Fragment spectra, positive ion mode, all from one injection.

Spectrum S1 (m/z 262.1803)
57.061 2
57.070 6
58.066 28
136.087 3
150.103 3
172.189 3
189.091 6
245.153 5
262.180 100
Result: Ion formula C16H24NO2+; adduct and structure open. (p = 1.00). Retention time: 8.2 min.
Peaks:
- 57.070 C4H9+
- 58.066 C3H8N+
- 136.087 C9H12O+•
- 150.103 C10H14O+•
- 189.091 C12H13O2+ (loss of C4H11N)
- 245.153 C16H21O2+ (loss of NH3)
- 262.180 precursor

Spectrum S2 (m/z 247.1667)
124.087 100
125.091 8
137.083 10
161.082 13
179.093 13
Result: Ion formula C12H19N6+; adduct and structure open. (p = 0.97). Retention time: 8.2 min.
Peaks:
- 124.087 C6H10N3+ (loss of C6H9N3)
- 137.083 C6H9N4+ (loss of C6H10N2)
- 161.082 C8H9N4+ (loss of C4H10N2)

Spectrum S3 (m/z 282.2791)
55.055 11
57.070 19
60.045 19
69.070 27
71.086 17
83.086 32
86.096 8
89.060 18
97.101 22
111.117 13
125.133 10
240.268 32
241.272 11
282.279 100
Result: Ion formula C18H36NO+; adduct and structure open. (p = 1.00). Retention time: 8.2 min.
Peaks:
- 55.055 C4H7+
- 57.070 C4H9+
- 60.045 C2H6NO+
- 69.070 C5H9+
- 71.086 C5H11+
- 83.086 C6H11+ (loss of C12H25NO)
- 86.096 C5H12N+ (loss of C13H24O)
- 97.101 C7H13+ (loss of C11H23NO)
- 111.117 C8H15+ (loss of C10H21NO)
- 125.133 C9H17+ (loss of C9H19NO)
- 240.268 C16H34N+ (loss of C2H2O)
- 282.279 precursor
Chance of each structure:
- 0.43 N-[(E)-hexadec-2-enyl]acetamide, CCCCCCCCCCCCCC=CCNC(C)=O as [M+H]+
- 0.08 N-[(2S,3R)-3-hydroxyhexadecan-2-yl]acetamide, CCCCCCCCCCCCCC(O)C(C)NC(C)=O as [M+H-H2O]+
- 0.49 something else

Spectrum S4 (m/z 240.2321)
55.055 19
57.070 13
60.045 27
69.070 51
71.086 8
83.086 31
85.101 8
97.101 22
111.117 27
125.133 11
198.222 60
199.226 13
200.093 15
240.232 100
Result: Ion formula C15H30NO+; adduct and structure open. (p = 0.99). Retention time: 8.2 min.
Peaks:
- 55.055 C4H7+ (loss of C11H23NO)
- 57.070 C4H9+ (loss of C11H21NO)
- 60.045 C2H6NO+ (loss of C13H24)
- 69.070 C5H9+ (loss of C10H21NO)
- 71.086 C5H11+ (loss of C10H19NO)
- 83.086 C6H11+ (loss of C9H19NO)
- 85.101 C6H13+ (loss of C9H17NO)
- 97.101 C7H13+ (loss of C8H17NO)
- 111.117 C8H15+ (loss of C7H15NO)
- 125.133 C9H17+ (loss of C6H13NO)
- 198.222 C13H28N+ (loss of C2H2O)
- 240.232 precursor
